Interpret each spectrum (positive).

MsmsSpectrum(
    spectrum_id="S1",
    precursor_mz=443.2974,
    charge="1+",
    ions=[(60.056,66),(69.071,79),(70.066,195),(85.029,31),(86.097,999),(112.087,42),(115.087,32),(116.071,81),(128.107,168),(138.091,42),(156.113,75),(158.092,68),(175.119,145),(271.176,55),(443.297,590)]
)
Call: C20H39N6O5+; most likely C20H38N6O5 as [M+H]+. No structure assigned. (p = 0.99). CE 27.5.
Peak formulas, by exact mass: m/z 443.297 C20H39N6O5+ precursor; m/z 271.176 C12H23N4O3+ loss of C8H16N2O2; m/z 175.119 C6H15N4O2+; m/z 158.092 C6H12N3O2+; m/z 156.113 C7H14N3O+; m/z 138.091 C8H12NO+; m/z 128.107 C7H14NO+; m/z 116.071 C5H10NO2+; m/z 112.087 C5H10N3+; m/z 86.097 C5H12N+; m/z 70.066 C4H8N+; m/z 69.071 C5H9+
Ranked candidates for C20H38N6O5 [M+H]+: Leupeptin acid, CC(=O)NC(CC(C)C)C(=O)NC(CC(C)C)C(=O)NC(CCCN=C(N)N)C(=O)O: 0.30; not listed: 0.70

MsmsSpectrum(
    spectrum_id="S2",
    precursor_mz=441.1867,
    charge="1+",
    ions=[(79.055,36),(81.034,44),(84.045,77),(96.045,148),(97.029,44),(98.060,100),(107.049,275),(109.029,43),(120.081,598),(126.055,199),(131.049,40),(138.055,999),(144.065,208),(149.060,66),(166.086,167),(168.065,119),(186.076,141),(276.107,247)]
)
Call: C20H29N2O9+; most likely C20H28N2O9 as [M+H]+. No structure assigned. (p = 0.98). CE 27.5.
Peak formulas, by exact mass: m/z 276.107 C11H18NO7+ loss of C9H11NO2; m/z 186.076 C8H12NO4+; m/z 168.065 C8H10NO3+; m/z 166.086 C9H12NO2+; m/z 149.060 C9H9O2+; m/z 144.065 C6H10NO3+; m/z 138.055 C7H8NO2+; m/z 131.049 C9H7O+; m/z 126.055 C6H8NO2+; m/z 120.081 C8H10N+; m/z 109.029 C6H5O2+; m/z 107.049 C7H7O+; m/z 98.060 C5H8NO+; m/z 97.029 C5H5O2+; m/z 96.045 C5H6NO+; m/z 84.045 C4H6NO+; m/z 81.034 C5H5O+

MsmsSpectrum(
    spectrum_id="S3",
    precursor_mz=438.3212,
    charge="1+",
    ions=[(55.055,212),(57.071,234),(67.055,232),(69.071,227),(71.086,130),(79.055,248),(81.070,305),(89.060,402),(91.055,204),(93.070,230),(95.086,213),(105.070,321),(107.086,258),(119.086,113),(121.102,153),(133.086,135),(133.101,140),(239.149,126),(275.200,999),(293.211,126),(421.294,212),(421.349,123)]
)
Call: Ion formula C25H44NO5+; adduct and structure open. (p = 0.99). CE 27.5.
Peak formulas, by exact mass: m/z 421.294 C25H41O5+ loss of NH3; m/z 293.211 C18H29O3+ loss of C7H15NO2; m/z 275.200 C18H27O2+ loss of C7H17NO3; m/z 133.101 C10H13+; m/z 121.102 C9H13+; m/z 119.086 C9H11+; m/z 107.086 C8H11+; m/z 105.070 C8H9+; m/z 95.086 C7H11+; m/z 93.070 C7H9+; m/z 91.055 C7H7+; m/z 81.070 C6H9+; m/z 79.055 C6H7+; m/z 71.086 C5H11+; m/z 69.071 C5H9+; m/z 67.055 C5H7+; m/z 57.071 C4H9+; m/z 55.055 C4H7+

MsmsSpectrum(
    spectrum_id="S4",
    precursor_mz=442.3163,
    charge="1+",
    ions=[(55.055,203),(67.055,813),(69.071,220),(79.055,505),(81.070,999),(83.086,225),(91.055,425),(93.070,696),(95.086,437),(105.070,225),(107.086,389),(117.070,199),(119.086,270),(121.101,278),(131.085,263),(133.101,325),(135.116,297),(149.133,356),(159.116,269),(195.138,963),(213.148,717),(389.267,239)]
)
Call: Ion formula C24H44NO6+; adduct and structure open. (p = 0.98). CE 27.5.
Peak formulas, by exact mass: m/z 213.148 C12H21O3+; m/z 195.138 C12H19O2+; m/z 159.116 C12H15+; m/z 149.133 C11H17+; m/z 135.116 C10H15+; m/z 133.101 C10H13+; m/z 131.085 C10H11+; m/z 121.101 C9H13+; m/z 119.086 C9H11+; m/z 117.070 C9H9+; m/z 107.086 C8H11+; m/z 105.070 C8H9+; m/z 95.086 C7H11+; m/z 93.070 C7H9+; m/z 91.055 C7H7+; m/z 83.086 C6H11+; m/z 81.070 C6H9+; m/z 79.055 C6H7+; m/z 69.071 C5H9+; m/z 67.055 C5H7+; m/z 55.055 C4H7+

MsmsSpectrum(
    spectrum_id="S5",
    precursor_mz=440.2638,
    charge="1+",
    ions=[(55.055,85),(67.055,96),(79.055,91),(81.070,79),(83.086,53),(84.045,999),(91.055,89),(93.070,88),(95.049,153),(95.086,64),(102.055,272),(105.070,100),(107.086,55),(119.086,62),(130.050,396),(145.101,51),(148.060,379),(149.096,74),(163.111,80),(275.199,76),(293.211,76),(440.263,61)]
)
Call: Ion formula C23H38NO7+; adduct and structure open. Likely class: Carboxylic acids and derivatives. (p = 0.98). CE 27.5.
Peak formulas, by exact mass: m/z 440.263 C23H38NO7+ precursor; m/z 293.211 C18H29O3+ loss of C5H9NO4; m/z 163.111 C11H15O+; m/z 149.096 C10H13O+; m/z 148.060 C5H10NO4+; m/z 145.101 C11H13+; m/z 130.050 C5H8NO3+; m/z 119.086 C9H11+; m/z 107.086 C8H11+; m/z 105.070 C8H9+; m/z 102.055 C4H8NO2+; m/z 95.086 C7H11+; m/z 95.049 C6H7O+; m/z 93.070 C7H9+; m/z 91.055 C7H7+; m/z 84.045 C4H6NO+; m/z 83.086 C6H11+; m/z 81.070 C6H9+; m/z 79.055 C6H7+; m/z 67.055 C5H7+; m/z 55.055 C4H7+

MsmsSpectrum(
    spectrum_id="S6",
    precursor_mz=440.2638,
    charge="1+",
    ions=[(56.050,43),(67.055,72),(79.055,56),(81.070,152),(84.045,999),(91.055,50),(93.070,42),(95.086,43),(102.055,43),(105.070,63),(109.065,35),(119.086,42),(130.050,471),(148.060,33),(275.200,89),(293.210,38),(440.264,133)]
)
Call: Ion formula C23H38NO7+; adduct and structure open. Likely class: Carboxylic acids and derivatives. (p = 0.98). CE 27.5.
Peak formulas, by exact mass: m/z 440.264 C23H38NO7+ precursor; m/z 275.200 C18H27O2+ loss of C5H11NO5; m/z 130.050 C5H8NO3+; m/z 119.086 C9H11+; m/z 105.070 C8H9+; m/z 102.055 C4H8NO2+; m/z 95.086 C7H11+; m/z 93.070 C7H9+; m/z 91.055 C7H7+; m/z 84.045 C4H6NO+; m/z 81.070 C6H9+; m/z 79.055 C6H7+; m/z 67.055 C5H7+; m/z 56.050 C3H6N+

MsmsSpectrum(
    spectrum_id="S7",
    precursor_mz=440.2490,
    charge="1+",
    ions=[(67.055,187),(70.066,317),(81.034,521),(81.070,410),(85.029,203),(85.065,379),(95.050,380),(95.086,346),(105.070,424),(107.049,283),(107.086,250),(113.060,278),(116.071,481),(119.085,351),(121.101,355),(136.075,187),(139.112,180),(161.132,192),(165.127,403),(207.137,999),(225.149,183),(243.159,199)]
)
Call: Ion formula C19H38NO10+; adduct and structure open. (p = 0.99). CE 27.5.
Peak formulas, by exact mass: m/z 243.159 C13H23O4+ loss of C6H15NO6; m/z 225.149 C13H21O3+; m/z 207.137 C13H19O2+; m/z 165.127 C11H17O+; m/z 161.132 C12H17+; m/z 139.112 C9H15O+; m/z 121.101 C9H13+; m/z 119.085 C9H11+; m/z 113.060 C6H9O2+; m/z 107.086 C8H11+; m/z 107.049 C7H7O+; m/z 105.070 C8H9+; m/z 95.086 C7H11+; m/z 95.050 C6H7O+; m/z 85.065 C5H9O+; m/z 85.029 C4H5O2+; m/z 81.070 C6H9+; m/z 81.034 C5H5O+; m/z 67.055 C5H7+

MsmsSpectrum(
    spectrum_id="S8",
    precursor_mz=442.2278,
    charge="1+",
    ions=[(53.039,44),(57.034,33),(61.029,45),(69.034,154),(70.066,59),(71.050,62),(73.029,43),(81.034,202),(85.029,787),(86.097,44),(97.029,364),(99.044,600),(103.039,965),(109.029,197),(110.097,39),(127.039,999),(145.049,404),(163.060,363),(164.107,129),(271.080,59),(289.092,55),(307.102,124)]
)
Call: C18H36NO11+; most likely C18H32O11 as [M+NH4]+. No structure assigned. (p = 0.99). CE 27.5.
Peak formulas, by exact mass: m/z 164.107 C10H14NO+; m/z 163.060 C6H11O5+; m/z 145.049 C6H9O4+; m/z 127.039 C6H7O3+; m/z 109.029 C6H5O2+; m/z 103.039 C4H7O3+; m/z 99.044 C5H7O2+; m/z 97.029 C5H5O2+; m/z 85.029 C4H5O2+; m/z 81.034 C5H5O+; m/z 73.029 C3H5O2+; m/z 71.050 C4H7O+; m/z 69.034 C4H5O+; m/z 61.029 C2H5O2+; m/z 53.039 C4H5+

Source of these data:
Species named by the depositors: Cycas revoluta
Instrument: Q Exactive
Project: Reference metabolome of Cycas revoluta, several tissues, redundant spectra removed
